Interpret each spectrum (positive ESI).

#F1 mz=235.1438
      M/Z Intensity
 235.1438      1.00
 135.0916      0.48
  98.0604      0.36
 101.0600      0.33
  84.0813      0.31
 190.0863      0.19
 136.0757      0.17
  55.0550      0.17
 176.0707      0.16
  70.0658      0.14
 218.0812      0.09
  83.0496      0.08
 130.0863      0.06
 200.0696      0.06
Ion formula probably C13H19N2O2+. Another ion of the same compound would help confirm this. Confidence 0.87. RT 29 s.
Fragment ions: 55.0550 = C4H7+; 70.0658 = C4H8N+; 83.0496 = C5H7O+; 84.0813 = C5H10N+; 98.0604 = C5H8NO+; 101.0600 = C5H9O2+; 130.0863 = C6H12NO2+; 135.0916 = C8H11N2+; 136.0757 = C8H10NO+ (loss of C5H9NO); 176.0707 = C10H10NO2+ (loss of C3H9N); 190.0863 = C11H12NO2+ (loss of C2H7N); 235.1438 = precursor

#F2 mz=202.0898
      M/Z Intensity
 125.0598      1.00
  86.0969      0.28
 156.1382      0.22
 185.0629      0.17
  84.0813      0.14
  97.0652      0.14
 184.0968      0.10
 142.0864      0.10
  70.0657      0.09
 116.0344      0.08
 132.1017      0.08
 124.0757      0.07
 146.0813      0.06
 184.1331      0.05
The ion is C9H16NO2S+. Confidence 0.92. RT 33 s.
Fragment ions: 70.0657 = C4H8N+; 84.0813 = C5H10N+; 86.0969 = C5H12N+; 97.0652 = C6H9O+; 124.0757 = C7H10NO+ (loss of C2H6OS); 125.0598 = C7H9O2+ (loss of C2H7NS); 132.1017 = C6H14NO2+ (loss of C3H2S); 142.0864 = C7H12NO2+ (loss of C2H4S); 185.0629 = C9H13O2S+ (loss of NH3)

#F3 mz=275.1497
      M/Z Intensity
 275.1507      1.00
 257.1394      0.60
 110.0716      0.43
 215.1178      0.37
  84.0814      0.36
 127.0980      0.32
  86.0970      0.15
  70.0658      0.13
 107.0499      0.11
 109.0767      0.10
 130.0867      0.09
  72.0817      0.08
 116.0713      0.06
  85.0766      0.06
The ion is C14H19N4O2+. Confidence 0.97. RT 38 s.
Fragment ions: 70.0658 = C4H8N+; 72.0817 = C4H10N+; 84.0814 = C5H10N+; 85.0766 = C4H9N2+; 86.0970 = C5H12N+; 107.0499 = C7H7O+; 109.0767 = C6H9N2+; 110.0716 = C5H8N3+; 116.0713 = C5H10NO2+; 127.0980 = C5H11N4+; 130.0867 = C6H12NO2+; 215.1178 = C13H15N2O+ (loss of CH4N2O); 257.1394 = C14H17N4O+ (loss of H2O); 275.1507 = precursor

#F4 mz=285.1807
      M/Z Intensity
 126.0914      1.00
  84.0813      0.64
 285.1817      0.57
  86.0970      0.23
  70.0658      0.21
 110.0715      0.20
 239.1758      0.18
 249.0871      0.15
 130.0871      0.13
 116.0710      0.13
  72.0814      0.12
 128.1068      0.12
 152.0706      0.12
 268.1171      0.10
Ion C14H25N2O4+, likely [M+H]+ of C14H24N2O4; structure open. Likely class: Carboxylic acids and derivatives. Confidence 0.82. RT 45 s.
Fragment ions: 70.0658 = C4H8N+; 72.0814 = C4H10N+; 84.0813 = C5H10N+; 86.0970 = C5H12N+; 116.0710 = C5H10NO2+; 126.0914 = C7H12NO+; 128.1068 = C7H14NO+; 130.0871 = C6H12NO2+; 152.0706 = C8H10NO2+; 239.1758 = C13H23N2O2+ (loss of CH2O2); 285.1817 = precursor
Candidates for C14H24N2O4 [M+H]+, with the chance of each: CCC(C)C(NC(=O)C1CCCN(C(C)=O)C1)C(=O)O (0.14); none of these (0.86)

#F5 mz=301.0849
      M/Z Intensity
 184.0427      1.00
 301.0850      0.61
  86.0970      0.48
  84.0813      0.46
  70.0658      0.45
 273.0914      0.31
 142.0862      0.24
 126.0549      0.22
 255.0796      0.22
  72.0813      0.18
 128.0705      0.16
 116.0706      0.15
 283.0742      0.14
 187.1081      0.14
Ion C12H17N2O5S+, likely [M+H]+ of C12H16N2O5S; structure open. Confidence 0.75. RT 48 s.
Fragment ions: 70.0658 = C4H8N+; 72.0813 = C4H10N+; 84.0813 = C5H10N+; 86.0970 = C5H12N+; 116.0706 = C5H10NO2+; 126.0549 = C6H8NO2+; 128.0705 = C6H10NO2+; 142.0862 = C7H12NO2+; 184.0427 = C8H10NO2S+; 187.1081 = C8H15N2O3+; 255.0796 = C11H15N2O3S+ (loss of CH2O2); 273.0914 = C11H17N2O4S+ (loss of CO); 283.0742 = C12H15N2O4S+ (loss of H2O); 301.0850 = precursor

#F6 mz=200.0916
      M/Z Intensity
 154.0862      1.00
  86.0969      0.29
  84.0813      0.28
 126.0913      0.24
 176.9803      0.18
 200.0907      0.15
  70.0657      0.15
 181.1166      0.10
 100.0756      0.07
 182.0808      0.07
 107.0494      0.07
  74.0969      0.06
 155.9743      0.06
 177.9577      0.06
The ion is C9H14NO4+. Confidence 1.00. RT 50 s.
Fragment ions: 70.0657 = C4H8N+; 84.0813 = C5H10N+; 86.0969 = C5H12N+; 100.0756 = C5H10NO+; 107.0494 = C7H7O+ (loss of C2H7NO3); 126.0913 = C7H12NO+ (loss of C2H2O3); 154.0862 = C8H12NO2+ (loss of CH2O2); 182.0808 = C9H12NO3+ (loss of H2O); 200.0907 = precursor
Candidates for C9H13NO4 [M+H]+, with the chance of each: 1-(2-oxopropanoyl)piperidine-2-carboxylic acid, CC(=O)C(=O)N1CCCCC1C(=O)O (0.33); 1-(2-oxobutanoyl)pyrrolidine-2-carboxylic acid, CCC(=O)C(=O)N1CCCC1C(=O)O (0.05); none of these (0.62)

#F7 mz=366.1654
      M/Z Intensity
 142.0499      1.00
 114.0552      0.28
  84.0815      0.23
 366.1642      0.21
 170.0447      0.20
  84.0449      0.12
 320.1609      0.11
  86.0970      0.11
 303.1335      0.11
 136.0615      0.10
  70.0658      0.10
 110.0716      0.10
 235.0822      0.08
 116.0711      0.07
Formula C17H23N3O6 ([M+H]+), rings plus double bonds: 8. No structure assigned. RT 58 s.
Fragment ions: 70.0658 = C4H8N+; 84.0449 = C4H6NO+; 84.0815 = C5H10N+; 86.0970 = C5H12N+; 110.0716 = C5H8N3+; 114.0552 = C5H8NO2+; 116.0711 = C5H10NO2+; 136.0615 = C4H10NO4+; 142.0499 = C6H8NO3+; 170.0447 = C7H8NO4+; 303.1335 = C16H19N2O4+ (loss of CH5NO2); 320.1609 = C16H22N3O4+ (loss of CH2O2); 366.1642 = precursor

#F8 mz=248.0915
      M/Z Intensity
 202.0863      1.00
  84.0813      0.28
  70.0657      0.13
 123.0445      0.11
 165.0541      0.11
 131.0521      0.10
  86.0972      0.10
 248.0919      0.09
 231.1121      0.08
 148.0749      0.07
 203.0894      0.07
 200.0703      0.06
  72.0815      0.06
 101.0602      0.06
Ion C13H14NO4+, likely [M+H]+ of C13H13NO4; structure open. Confidence 0.86. RT 68 s.
Fragment ions: 70.0657 = C4H8N+; 84.0813 = C5H10N+; 101.0602 = C5H9O2+; 123.0445 = C7H7O2+; 165.0541 = C9H9O3+ (loss of C4H5NO); 200.0703 = C12H10NO2+ (loss of CH4O2); 202.0863 = C12H12NO2+ (loss of CH2O2); 248.0919 = precursor
Candidates for C13H13NO4 [M+H]+, with the chance of each: 2-(but-2-ynoylamino)-3-(4-hydroxyphenyl)propanoic acid, CC#CC(=O)NC(Cc1ccc(O)cc1)C(=O)O (0.45); none of these (0.55)

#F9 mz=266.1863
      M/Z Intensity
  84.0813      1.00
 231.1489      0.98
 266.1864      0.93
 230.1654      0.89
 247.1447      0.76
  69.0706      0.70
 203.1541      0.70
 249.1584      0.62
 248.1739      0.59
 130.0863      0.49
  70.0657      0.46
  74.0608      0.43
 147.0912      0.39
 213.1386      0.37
C14H24N3O2+ fits the precursor and fragments; [M+H]+ of C14H23N3O2. Structure not assigned. RT 72 s.
Fragment ions: 69.0706 = C5H9+; 70.0657 = C4H8N+; 74.0608 = C3H8NO+; 84.0813 = C5H10N+; 130.0863 = C6H12NO2+; 147.0912 = C9H11N2+; 203.1541 = C13H19N2+ (loss of CH5NO2); 213.1386 = C14H17N2+ (loss of 2 H2O + NH3); 230.1654 = C14H20N3+ (loss of 2 H2O); 231.1489 = C14H19N2O+ (loss of H2O + NH3); 266.1864 = precursor

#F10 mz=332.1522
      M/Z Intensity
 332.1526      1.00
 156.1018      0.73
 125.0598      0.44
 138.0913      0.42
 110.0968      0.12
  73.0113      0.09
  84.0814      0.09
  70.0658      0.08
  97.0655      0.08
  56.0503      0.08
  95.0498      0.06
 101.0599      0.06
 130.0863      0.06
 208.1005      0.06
Ion formula probably C15H26NO5S+. Confidence 0.71. RT 104 s.
Fragment ions: 56.0503 = C3H6N+; 70.0658 = C4H8N+; 73.0113 = C3H5S+; 84.0814 = C5H10N+; 95.0498 = C6H7O+; 97.0655 = C6H9O+; 101.0599 = C5H9O2+; 110.0968 = C7H12N+; 125.0598 = C7H9O2+; 130.0863 = C6H12NO2+; 138.0913 = C8H12NO+; 156.1018 = C8H14NO2+; 208.1005 = C8H18NO3S+; 332.1526 = precursor

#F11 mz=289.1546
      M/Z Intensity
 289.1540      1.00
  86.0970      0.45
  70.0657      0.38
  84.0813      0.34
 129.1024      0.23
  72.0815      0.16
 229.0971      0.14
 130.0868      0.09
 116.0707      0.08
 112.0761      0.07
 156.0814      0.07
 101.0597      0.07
The ion is C16H21N2O3+. Confidence 0.99. RT 123 s.
Fragment ions: 70.0657 = C4H8N+; 72.0815 = C4H10N+; 84.0813 = C5H10N+; 86.0970 = C5H12N+; 101.0597 = C5H9O2+; 112.0761 = C6H10NO+; 116.0707 = C5H10NO2+; 129.1024 = C6H13N2O+; 130.0868 = C6H12NO2+; 156.0814 = C11H10N+; 229.0971 = C13H13N2O2+ (loss of C3H8O); 289.1540 = precursor

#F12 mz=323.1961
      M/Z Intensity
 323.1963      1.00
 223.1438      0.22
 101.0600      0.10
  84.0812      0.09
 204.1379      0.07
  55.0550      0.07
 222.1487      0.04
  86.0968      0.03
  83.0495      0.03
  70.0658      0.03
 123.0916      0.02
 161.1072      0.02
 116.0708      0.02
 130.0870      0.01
Ion formula probably C17H27N2O4+. Confidence 0.64. RT 168 s.
Fragment ions: 55.0550 = C4H7+; 70.0658 = C4H8N+; 83.0495 = C5H7O+; 84.0812 = C5H10N+; 86.0968 = C5H12N+; 101.0600 = C5H9O2+; 116.0708 = C5H10NO2+; 123.0916 = C7H11N2+; 130.0870 = C6H12NO2+; 161.1072 = C10H13N2+; 204.1379 = C13H18NO+; 222.1487 = C13H20NO2+; 223.1438 = C12H19N2O2+; 323.1963 = precursor

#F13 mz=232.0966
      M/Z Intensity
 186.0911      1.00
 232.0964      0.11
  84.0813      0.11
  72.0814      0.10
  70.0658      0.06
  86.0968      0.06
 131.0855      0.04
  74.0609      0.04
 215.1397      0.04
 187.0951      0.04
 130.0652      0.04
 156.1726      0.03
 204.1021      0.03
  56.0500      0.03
The ion is C13H14NO3+. Confidence 0.98. RT 172 s.
Fragment ions: 70.0658 = C4H8N+; 74.0609 = C3H8NO+; 84.0813 = C5H10N+; 131.0855 = C10H11+; 186.0911 = C12H12NO+ (loss of CH2O2); 232.0964 = precursor
Candidates for C13H13NO3 [M+H]+, with the chance of each: O=C(O)C(Cc1ccccc1)N1CC=CC1=O (in silico) (0.14); 2-(furan-2-ylamino)-3-phenylpropanoic acid, O=C(O)C(Cc1ccccc1)Nc1ccco1 (0.10); none of these (0.76)

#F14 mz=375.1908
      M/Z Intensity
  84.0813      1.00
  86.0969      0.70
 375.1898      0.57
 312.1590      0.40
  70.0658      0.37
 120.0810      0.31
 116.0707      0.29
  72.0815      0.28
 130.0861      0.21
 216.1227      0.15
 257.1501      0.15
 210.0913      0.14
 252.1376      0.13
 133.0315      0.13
Ion C20H27N2O5+, likely [M+H]+ of C20H26N2O5; structure open. Confidence 0.81. RT 175 s.
Fragment ions: 70.0658 = C4H8N+; 72.0815 = C4H10N+; 84.0813 = C5H10N+; 86.0969 = C5H12N+; 116.0707 = C5H10NO2+; 120.0810 = C8H10N+; 130.0861 = C6H12NO2+; 210.0913 = C14H12NO+; 216.1227 = C10H18NO4+; 257.1501 = C12H21N2O4+; 312.1590 = C19H22NO3+ (loss of CH5NO2); 375.1898 = precursor

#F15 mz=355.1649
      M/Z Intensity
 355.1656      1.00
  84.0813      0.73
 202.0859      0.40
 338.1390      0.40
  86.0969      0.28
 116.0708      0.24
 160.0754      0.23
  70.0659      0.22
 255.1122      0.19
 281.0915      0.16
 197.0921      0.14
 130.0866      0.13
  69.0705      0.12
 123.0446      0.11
The ion is best explained as C20H23N2O4+. RT 184 s.
Fragment ions: 69.0705 = C5H9+; 70.0659 = C4H8N+; 84.0813 = C5H10N+; 86.0969 = C5H12N+; 116.0708 = C5H10NO2+; 123.0446 = C7H7O2+; 130.0866 = C6H12NO2+; 160.0754 = C10H10NO+; 197.0921 = C9H13N2O3+; 202.0859 = C12H12NO2+; 255.1122 = C15H15N2O2+; 281.0915 = C16H13N2O3+ (loss of C4H10O); 338.1390 = C20H20NO4+ (loss of NH3); 355.1656 = precursor

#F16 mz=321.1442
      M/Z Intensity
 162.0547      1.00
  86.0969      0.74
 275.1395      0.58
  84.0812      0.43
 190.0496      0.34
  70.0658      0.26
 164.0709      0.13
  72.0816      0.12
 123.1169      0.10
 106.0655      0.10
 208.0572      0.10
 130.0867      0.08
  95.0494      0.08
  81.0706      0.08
Ion formula probably C16H21N2O5+. Confidence 0.61. RT 192 s.
Fragment ions: 70.0658 = C4H8N+; 72.0816 = C4H10N+; 81.0706 = C6H9+; 84.0812 = C5H10N+; 86.0969 = C5H12N+; 95.0494 = C6H7O+; 106.0655 = C7H8N+; 123.1169 = C9H15+; 130.0867 = C6H12NO2+; 162.0547 = C9H8NO2+; 164.0709 = C9H10NO2+; 190.0496 = C10H8NO3+; 275.1395 = C15H19N2O3+ (loss of CH2O2)

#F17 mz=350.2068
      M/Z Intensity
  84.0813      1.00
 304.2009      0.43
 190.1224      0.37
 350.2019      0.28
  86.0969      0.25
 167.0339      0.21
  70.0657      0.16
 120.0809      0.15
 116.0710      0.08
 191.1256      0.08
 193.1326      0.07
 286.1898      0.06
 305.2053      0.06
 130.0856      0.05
The ion is C18H28N3O4+. Confidence 0.98. RT 193 s.
Fragment ions: 70.0657 = C4H8N+; 84.0813 = C5H10N+; 86.0969 = C5H12N+; 116.0710 = C5H10NO2+; 120.0809 = C8H10N+; 130.0856 = C6H12NO2+; 167.0339 = C8H7O4+; 190.1224 = C12H16NO+

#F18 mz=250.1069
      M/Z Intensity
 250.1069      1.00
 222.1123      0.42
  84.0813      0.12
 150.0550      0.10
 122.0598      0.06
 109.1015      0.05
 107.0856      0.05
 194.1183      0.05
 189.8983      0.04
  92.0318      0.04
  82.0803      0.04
The ion is C13H16NO4+. Confidence 1.00. RT 201 s.
Fragment ions: 84.0813 = C5H10N+; 107.0856 = C8H11+; 109.1015 = C8H13+; 122.0598 = C7H8NO+; 150.0550 = C8H8NO2+; 194.1183 = C11H16NO2+ (loss of C2O2); 222.1123 = C12H16NO3+ (loss of CO); 250.1069 = precursor

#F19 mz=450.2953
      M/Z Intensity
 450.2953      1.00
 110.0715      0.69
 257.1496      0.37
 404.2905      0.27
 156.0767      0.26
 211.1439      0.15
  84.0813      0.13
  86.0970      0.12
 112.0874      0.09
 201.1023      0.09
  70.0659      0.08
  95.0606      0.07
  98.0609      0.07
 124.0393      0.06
Ion C24H40N3O5+, likely [M+H]+ of C24H39N3O5; structure open. Confidence 0.79. RT 235 s.
Fragment ions: 70.0659 = C4H8N+; 84.0813 = C5H10N+; 86.0970 = C5H12N+; 95.0606 = C5H7N2+; 98.0609 = C5H8NO+; 110.0715 = C5H8N3+; 112.0874 = C5H10N3+; 124.0393 = C6H6NO2+; 156.0767 = C6H10N3O2+; 201.1023 = C12H13N2O+; 211.1439 = C11H19N2O2+; 257.1496 = C12H21N2O4+; 404.2905 = C23H38N3O3+ (loss of CH2O2); 450.2953 = precursor

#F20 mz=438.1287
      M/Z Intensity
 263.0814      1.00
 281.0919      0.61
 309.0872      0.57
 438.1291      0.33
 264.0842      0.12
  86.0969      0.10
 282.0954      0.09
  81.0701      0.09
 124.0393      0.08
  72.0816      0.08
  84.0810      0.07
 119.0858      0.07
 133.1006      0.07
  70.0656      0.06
Ion C22H20N3O7+, likely [M+H]+ of C22H19N3O7; structure open. Likely class: Carboxylic acids and derivatives. Confidence 0.90. RT 240 s.
Fragment ions: 70.0656 = C4H8N+; 72.0816 = C4H10N+; 81.0701 = C6H9+; 84.0810 = C5H10N+; 119.0858 = C9H11+; 124.0393 = C6H6NO2+; 133.1006 = C10H13+; 263.0814 = C16H11N2O2+; 281.0919 = C16H13N2O3+; 309.0872 = C17H13N2O4+; 438.1291 = precursor
Candidates for C22H19N3O7 [M+H]+, with the chance of each: O=C(O)CCC(NC(=O)c1cc2c([nH]c3ccccc32)c(-c2ccc(CO)o2)n1)C(=O)O (in silico) (0.21); none of these (0.79)

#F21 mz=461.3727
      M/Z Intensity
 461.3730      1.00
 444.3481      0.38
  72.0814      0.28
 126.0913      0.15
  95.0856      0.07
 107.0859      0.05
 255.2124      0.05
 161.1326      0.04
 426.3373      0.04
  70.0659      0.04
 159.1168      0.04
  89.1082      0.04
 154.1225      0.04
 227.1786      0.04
The ion is C28H49N2O3+. Likely class: Steroids and steroid derivatives. Confidence 0.99. RT 245 s.
Fragment ions: 70.0659 = C4H8N+; 72.0814 = C4H10N+; 89.1082 = C4H13N2+; 95.0856 = C7H11+; 107.0859 = C8H11+; 126.0913 = C7H12NO+; 154.1225 = C9H16NO+; 159.1168 = C12H15+; 161.1326 = C12H17+; 426.3373 = C28H44NO2+ (loss of H2O + NH3); 444.3481 = C28H46NO3+ (loss of NH3); 461.3730 = precursor
Candidates for C28H48N2O3 [M+H]+, with the chance of each: CC(=CCC(=O)NCCCCN)C1CCC2C3C(O)CC4CC(O)CCC4(C)C3CCC12C (in silico) (0.18); none of these (0.82)

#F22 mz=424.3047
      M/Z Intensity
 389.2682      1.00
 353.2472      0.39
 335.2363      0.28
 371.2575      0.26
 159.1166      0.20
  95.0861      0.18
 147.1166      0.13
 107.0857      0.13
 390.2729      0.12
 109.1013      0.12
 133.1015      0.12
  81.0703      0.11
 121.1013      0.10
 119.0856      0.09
The ion is C24H42NO5+. Confidence 1.00. RT 295 s.
Fragment ions: 81.0703 = C6H9+; 95.0861 = C7H11+; 107.0857 = C8H11+; 109.1013 = C8H13+; 119.0856 = C9H11+; 121.1013 = C9H13+; 133.1015 = C10H13+; 147.1166 = C11H15+; 159.1166 = C12H15+; 335.2363 = C24H31O+ (loss of H11NO4); 353.2472 = C24H33O2+ (loss of H9NO3); 371.2575 = C24H35O3+ (loss of 2 H2O + NH3); 389.2682 = C24H37O4+ (loss of H2O + NH3)

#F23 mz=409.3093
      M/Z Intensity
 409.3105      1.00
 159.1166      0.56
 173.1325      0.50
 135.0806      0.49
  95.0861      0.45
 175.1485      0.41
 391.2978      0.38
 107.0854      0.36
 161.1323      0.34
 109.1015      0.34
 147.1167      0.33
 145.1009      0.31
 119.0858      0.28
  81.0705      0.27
The ion is C28H41O2+. Confidence 0.98. RT 297 s.
Fragment ions: 81.0705 = C6H9+; 95.0861 = C7H11+; 107.0854 = C8H11+; 109.1015 = C8H13+; 119.0858 = C9H11+; 135.0806 = C9H11O+; 145.1009 = C11H13+; 147.1167 = C11H15+; 159.1166 = C12H15+; 161.1323 = C12H17+; 173.1325 = C13H17+; 175.1485 = C13H19+; 409.3105 = precursor

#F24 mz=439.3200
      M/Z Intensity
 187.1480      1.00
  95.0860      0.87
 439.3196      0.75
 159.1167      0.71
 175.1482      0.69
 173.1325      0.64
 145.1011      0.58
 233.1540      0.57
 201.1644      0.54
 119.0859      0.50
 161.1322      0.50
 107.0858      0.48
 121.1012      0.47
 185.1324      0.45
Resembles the [M+H]+ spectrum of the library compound (CC(=CCCC(C)C1CCC2(C)C3=CCC4C(C)(C)C(=O)CCC4(C)C3CCC12C)C(=O)O, m/z 455.3520); the precursor differs by -CH4. Likely C29H42O3, observed as [M+H]+. Treat the relationship as a lead only. RT 301 s.
Fragment ions: 95.0860 = C7H11+; 107.0858 = C8H11+; 119.0859 = C9H11+; 121.1012 = C9H13+; 145.1011 = C11H13+; 159.1167 = C12H15+; 161.1322 = C12H17+; 173.1325 = C13H17+; 175.1482 = C13H19+; 185.1324 = C14H17+; 187.1480 = C14H19+; 201.1644 = C15H21+; 233.1540 = C15H21O2+; 439.3196 = precursor

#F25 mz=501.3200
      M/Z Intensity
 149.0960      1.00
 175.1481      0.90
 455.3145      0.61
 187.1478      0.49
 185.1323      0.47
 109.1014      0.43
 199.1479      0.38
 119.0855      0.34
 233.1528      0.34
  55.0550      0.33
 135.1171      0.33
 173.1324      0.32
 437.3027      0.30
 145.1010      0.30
The ion is C30H45O6+. Confidence 1.00. RT 322 s.
Fragment ions: 55.0550 = C4H7+; 109.1014 = C8H13+; 119.0855 = C9H11+; 135.1171 = C10H15+; 145.1010 = C11H13+; 149.0960 = C10H13O+; 173.1324 = C13H17+; 175.1481 = C13H19+; 185.1323 = C14H17+; 187.1478 = C14H19+; 199.1479 = C15H19+; 455.3145 = C29H43O4+ (loss of CH2O2)

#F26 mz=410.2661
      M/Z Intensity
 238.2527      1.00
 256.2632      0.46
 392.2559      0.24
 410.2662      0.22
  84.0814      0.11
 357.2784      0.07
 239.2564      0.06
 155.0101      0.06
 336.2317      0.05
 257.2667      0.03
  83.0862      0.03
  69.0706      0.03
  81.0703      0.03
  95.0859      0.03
[M+H]+ of LPE O-14:1, C19H40NO6P. Confidence 0.94. RT 343 s.
Fragment ions: 84.0814 = C5H10N+; 155.0101 = C3H8O5P+; 238.2527 = C16H32N+; 256.2632 = C16H34NO+; 336.2317 = C16H35NO4P+ (loss of C3H6O2); 392.2559 = C19H39NO5P+ (loss of H2O); 410.2662 = precursor

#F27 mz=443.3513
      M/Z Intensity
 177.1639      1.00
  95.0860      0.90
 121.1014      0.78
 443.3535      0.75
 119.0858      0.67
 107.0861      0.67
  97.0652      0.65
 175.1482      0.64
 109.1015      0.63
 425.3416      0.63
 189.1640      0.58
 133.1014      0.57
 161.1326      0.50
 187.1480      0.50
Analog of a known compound (C=C(C)C1CCC2(C(=O)O)CCC3(C)C(CCC4C5(C)CCC(=O)C(C)(C)C5C(O)CC43C)C12); mass difference -27.9949, -CO. So [M+H]+ of C29H46O3. The formula is firmer than the structure. RT 349 s.
Fragment ions: 95.0860 = C7H11+; 107.0861 = C8H11+; 109.1015 = C8H13+; 119.0858 = C9H11+; 121.1014 = C9H13+; 133.1014 = C10H13+; 161.1326 = C12H17+; 175.1482 = C13H19+; 177.1639 = C13H21+; 187.1480 = C14H19+; 189.1640 = C14H21+; 425.3416 = C29H45O2+ (loss of H2O); 443.3535 = precursor

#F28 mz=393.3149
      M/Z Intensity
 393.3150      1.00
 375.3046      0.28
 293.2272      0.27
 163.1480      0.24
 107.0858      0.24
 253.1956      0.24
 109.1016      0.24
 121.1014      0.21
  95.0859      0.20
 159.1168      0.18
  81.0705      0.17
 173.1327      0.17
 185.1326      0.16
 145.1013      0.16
The ion is C28H41O+. Confidence 0.90. RT 367 s.
Fragment ions: 81.0705 = C6H9+; 95.0859 = C7H11+; 107.0858 = C8H11+; 109.1016 = C8H13+; 121.1014 = C9H13+; 145.1013 = C11H13+; 159.1168 = C12H15+; 163.1480 = C12H19+; 173.1327 = C13H17+; 185.1326 = C14H17+; 253.1956 = C19H25+; 293.2272 = C22H29+; 375.3046 = C28H39+ (loss of H2O); 393.3150 = precursor

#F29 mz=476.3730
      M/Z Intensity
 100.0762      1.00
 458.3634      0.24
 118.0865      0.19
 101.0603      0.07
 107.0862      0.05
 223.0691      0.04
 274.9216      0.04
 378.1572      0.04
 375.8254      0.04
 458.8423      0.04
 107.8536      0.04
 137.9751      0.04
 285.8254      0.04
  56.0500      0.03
The ion is C29H50NO4+. Confidence 1.00. RT 367 s.
Fragment ions: 100.0762 = C5H10NO+; 101.0603 = C5H9O2+; 107.0862 = C8H11+; 118.0865 = C5H12NO2+; 458.3634 = C29H48NO3+ (loss of H2O)

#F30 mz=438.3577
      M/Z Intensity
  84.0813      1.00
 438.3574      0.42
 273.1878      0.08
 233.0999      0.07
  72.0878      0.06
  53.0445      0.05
The ion is C26H48NO4+. Confidence 0.92. RT 391 s.
Fragment ions: 84.0813 = C5H10N+; 438.3574 = precursor

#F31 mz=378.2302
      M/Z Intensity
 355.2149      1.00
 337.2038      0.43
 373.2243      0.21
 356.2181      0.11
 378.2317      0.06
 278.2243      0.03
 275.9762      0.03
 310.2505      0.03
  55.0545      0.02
No confident match or formula. RT 428 s.

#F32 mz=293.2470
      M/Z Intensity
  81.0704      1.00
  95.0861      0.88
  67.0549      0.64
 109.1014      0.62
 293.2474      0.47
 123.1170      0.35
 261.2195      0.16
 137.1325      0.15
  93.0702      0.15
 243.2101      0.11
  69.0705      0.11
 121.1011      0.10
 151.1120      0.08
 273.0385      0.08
The ion is C19H33O2+. Confidence 1.00. RT 432 s.
Fragment ions: 67.0549 = C5H7+; 69.0705 = C5H9+; 81.0704 = C6H9+; 93.0702 = C7H9+; 95.0861 = C7H11+; 109.1014 = C8H13+; 121.1011 = C9H13+; 123.1170 = C9H15+; 137.1325 = C10H17+; 151.1120 = C10H15O+; 293.2474 = precursor

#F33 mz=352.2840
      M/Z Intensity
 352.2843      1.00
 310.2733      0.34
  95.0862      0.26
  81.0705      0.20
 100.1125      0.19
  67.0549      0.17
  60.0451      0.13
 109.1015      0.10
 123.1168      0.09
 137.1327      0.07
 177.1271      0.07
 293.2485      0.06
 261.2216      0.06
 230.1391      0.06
The ion is C21H38NO3+. Confidence 0.99. RT 471 s.
Fragment ions: 60.0451 = C2H6NO+; 67.0549 = C5H7+; 81.0705 = C6H9+; 95.0862 = C7H11+; 100.1125 = C6H14N+; 109.1015 = C8H13+; 123.1168 = C9H15+; 137.1327 = C10H17+; 177.1271 = C12H17O+; 261.2216 = C18H29O+ (loss of C3H9NO2); 293.2485 = C19H33O2+ (loss of C2H5NO); 310.2733 = C19H36NO2+ (loss of C2H2O); 352.2843 = precursor

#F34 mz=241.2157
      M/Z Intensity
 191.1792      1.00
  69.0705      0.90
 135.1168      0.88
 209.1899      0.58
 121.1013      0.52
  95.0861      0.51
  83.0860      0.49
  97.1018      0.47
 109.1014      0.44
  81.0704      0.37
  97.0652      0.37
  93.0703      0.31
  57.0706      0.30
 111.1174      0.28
Ion C15H29O2+, likely [M+H]+ of C15H28O2; structure open. Likely class: Fatty Acyls. Confidence 0.77. RT 477 s.
Fragment ions: 57.0706 = C4H9+; 69.0705 = C5H9+; 81.0704 = C6H9+; 83.0860 = C6H11+; 93.0703 = C7H9+; 95.0861 = C7H11+; 97.0652 = C6H9O+; 97.1018 = C7H13+; 109.1014 = C8H13+; 111.1174 = C8H15+; 121.1013 = C9H13+; 191.1792 = C14H23+ (loss of CH6O2); 209.1899 = C14H25O+ (loss of CH4O)

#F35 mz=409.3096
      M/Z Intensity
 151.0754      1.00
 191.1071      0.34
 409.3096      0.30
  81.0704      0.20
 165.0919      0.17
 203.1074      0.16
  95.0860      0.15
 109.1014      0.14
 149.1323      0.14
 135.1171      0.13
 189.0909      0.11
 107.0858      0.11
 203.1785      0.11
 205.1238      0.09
The ion is C28H41O2+. Confidence 0.99. RT 546 s.
Fragment ions: 81.0704 = C6H9+; 95.0860 = C7H11+; 107.0858 = C8H11+; 109.1014 = C8H13+; 135.1171 = C10H15+; 149.1323 = C11H17+; 151.0754 = C9H11O2+; 165.0919 = C10H13O2+; 189.0909 = C12H13O2+; 191.1071 = C12H15O2+; 203.1074 = C13H15O2+; 409.3096 = precursor

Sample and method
Organism or sample type: Rattus norvegicus
Acquired on: Q Exactive
Preparation in this study: Feces extracted in 50% methanol with bead homogenization, lyophilized, resuspended in 50% MeOH with sulfadimethoxine. Plasma extracted in 80% methanol. Vanquish UHPLC, Kinetex C18 column, Q Exactive, positive mode.
Strain: Sprague Dawley
Method: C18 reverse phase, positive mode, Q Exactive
Extract: methanol-water methanol-water (1:1)
Latitude and longitude as deposited: 42.06 N, 87.67 W
Treatment: control diet
Material: feces
Time: time point 1
Title: ONR Primary - Stool and Plasma
Accession: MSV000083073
